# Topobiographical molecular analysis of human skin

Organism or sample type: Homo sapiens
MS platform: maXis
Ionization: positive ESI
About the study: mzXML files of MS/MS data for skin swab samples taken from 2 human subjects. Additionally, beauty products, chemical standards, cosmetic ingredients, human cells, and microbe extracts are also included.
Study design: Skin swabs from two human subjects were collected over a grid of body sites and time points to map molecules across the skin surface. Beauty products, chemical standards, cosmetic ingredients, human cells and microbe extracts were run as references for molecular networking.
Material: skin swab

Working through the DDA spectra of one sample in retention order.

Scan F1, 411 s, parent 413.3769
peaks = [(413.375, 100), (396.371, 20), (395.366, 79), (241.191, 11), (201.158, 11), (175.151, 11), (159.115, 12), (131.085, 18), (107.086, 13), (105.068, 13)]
Ion formula C29H49O+; adduct and structure open. (p = 0.96).
Peaks: 105.068 = C8H9+ | 107.086 = C8H11+ | 131.085 = C10H11+ | 159.115 = C12H15+ | 395.366 = C29H47+ loss of H2O | 413.375 = precursor
Structure candidates for C29H48O [M+H]+, most likely first: C=CCC(C)CCCC(C)C1CCC2C3=C(CCC21C)C1(C)CCC(O)CC1CC3: 19% | CC=C(CCC(C)C1CCC2C3CC(O)C45CC4CCC5(C)C3CCC12C)C(C)C: 7% | CC(C)CCCC(C)C1CCC2C3=CC=C4CCC(O)CCC4(C)C(CCC21C)C3: 5% | not listed: 69%

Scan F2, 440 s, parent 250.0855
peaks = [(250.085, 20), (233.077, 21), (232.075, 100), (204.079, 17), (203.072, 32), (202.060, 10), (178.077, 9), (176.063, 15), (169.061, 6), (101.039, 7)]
C16H12NO2+; most likely C16H11NO2 as [M+H]+. No structure assigned. (p = 0.94).
Peaks: 101.039 = C8H5+ | 204.079 = C15H10N+ loss of CH2O2 | 232.075 = C16H10NO+ loss of H2O | 250.085 = precursor
Structure candidates for C16H11NO2 [M+H]+, most likely first: 2-Cyano-3,3-diphenylacrylic acid, N#CC(C(=O)O)=C(c1ccccc1)c1ccccc1: 18% | O=C1C(=CNc2ccccc2)C(=O)c2ccccc21 (in silico): 4% | not listed: 78%

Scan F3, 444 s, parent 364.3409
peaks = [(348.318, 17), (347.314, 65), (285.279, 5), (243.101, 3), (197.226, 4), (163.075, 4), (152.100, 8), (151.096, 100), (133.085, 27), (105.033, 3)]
C20H46NO4+; most likely C20H42O4 as [M+NH4]+. No structure assigned. (p = 0.95).
Peaks: 151.096 = C6H15O4+ | 285.279 = C18H37O2+ loss of C2H9NO2 | 347.314 = C20H43O4+ loss of NH3
Structure candidates for C20H42O4 [M+NH4]+, most likely first: 2-[2-(2-tetradecoxyethoxy)ethoxy]ethanol, CCCCCCCCCCCCCCOCCOCCOCCO: 47% | not listed: 53%

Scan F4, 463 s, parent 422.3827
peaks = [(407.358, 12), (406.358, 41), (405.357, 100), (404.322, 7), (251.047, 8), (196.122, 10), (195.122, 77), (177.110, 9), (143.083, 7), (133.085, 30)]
C23H52NO5+; most likely C23H48O5 as [M+NH4]+. No structure assigned. (p = 0.92).
Peaks: 195.122 = C8H19O5+ | 405.357 = C23H49O5+ loss of NH3
Structure candidates for C23H48O5 [M+NH4]+, most likely first: 2-[2-[2-(2-pentadecoxyethoxy)ethoxy]ethoxy]ethanol, CCCCCCCCCCCCCCCOCCOCCOCCOCCO: 46% | CC(C)CCCC(C)CCCC(C)CCOCCOCCOCCOCCO: 3% | not listed: 51%

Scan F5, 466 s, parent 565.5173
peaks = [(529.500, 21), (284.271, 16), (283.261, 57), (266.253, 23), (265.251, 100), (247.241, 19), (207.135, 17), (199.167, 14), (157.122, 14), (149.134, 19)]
Ion formula C36H69O4+; adduct and structure open. (p = 1.00).
Peaks: 157.122 = C9H17O2+ | 199.167 = C12H23O2+ | 207.135 = C13H19O2+ | 247.241 = C18H31+ | 265.251 = C18H33O+ | 283.261 = C18H35O2+ | 529.500 = C36H65O2+ loss of 2 H2O

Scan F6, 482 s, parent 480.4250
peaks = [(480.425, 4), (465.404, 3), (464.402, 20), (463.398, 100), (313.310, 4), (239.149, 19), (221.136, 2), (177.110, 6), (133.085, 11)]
C26H58NO6+; most likely C26H54O6 as [M+NH4]+. No structure assigned. (p = 0.98).
Peaks: 239.149 = C10H23O6+ | 463.398 = C26H55O6+ loss of NH3 | 480.425 = precursor
Structure candidates for C26H54O6 [M+NH4]+, most likely first: 2-[2-[2-[2-(2-hexadecoxyethoxy)ethoxy]ethoxy]ethoxy]ethanol, CCCCCCCCCCCCCCCCOCCOCCOCCOCCOCCO: 46% | not listed: 54%

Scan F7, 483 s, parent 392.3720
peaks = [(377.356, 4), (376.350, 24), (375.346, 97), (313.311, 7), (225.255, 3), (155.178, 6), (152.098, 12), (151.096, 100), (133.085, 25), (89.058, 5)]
C22H50NO4+; most likely C22H46O4 as [M+NH4]+. No structure assigned. (p = 0.97).
Peaks: 151.096 = C6H15O4+ | 155.178 = C11H23+ | 313.311 = C20H41O2+ loss of C2H9NO2 | 375.346 = C22H47O4+ loss of NH3
Structure candidates for C22H46O4 [M+NH4]+, most likely first: 2-[2-(2-hexadecoxyethoxy)ethoxy]ethanol, CCCCCCCCCCCCCCCCOCCOCCOCCO: 29% | 2-[2-[2-(2-hexyldecoxy)ethoxy]ethoxy]ethanol, CCCCCCCCC(CCCCCC)COCCOCCOCCO: 12% | not listed: 59%

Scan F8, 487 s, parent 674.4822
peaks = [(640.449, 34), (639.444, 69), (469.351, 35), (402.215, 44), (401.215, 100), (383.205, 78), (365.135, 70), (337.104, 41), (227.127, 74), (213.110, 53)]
Ion formula C36H68NO10+; adduct and structure open. (p = 0.96).
Peaks: 213.110 = C11H17O4+ | 227.127 = C12H19O4+ | 401.215 = C20H33O8+ | 402.215 = C19H32NO8+ | 469.351 = C27H49O6+ | 639.444 = C36H63O9+ loss of H2O + NH3

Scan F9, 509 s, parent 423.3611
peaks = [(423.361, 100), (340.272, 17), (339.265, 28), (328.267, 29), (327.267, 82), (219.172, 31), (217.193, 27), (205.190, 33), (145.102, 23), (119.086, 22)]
Ion formula C30H47O+; adduct and structure open. (p = 0.97).
Peaks: 119.086 = C9H11+ | 145.102 = C11H13+ | 217.193 = C16H25+ | 219.172 = C15H23O+ | 327.267 = C23H35O+ loss of C7H12 | 339.265 = C24H35O+ loss of C6H12 | 423.361 = precursor
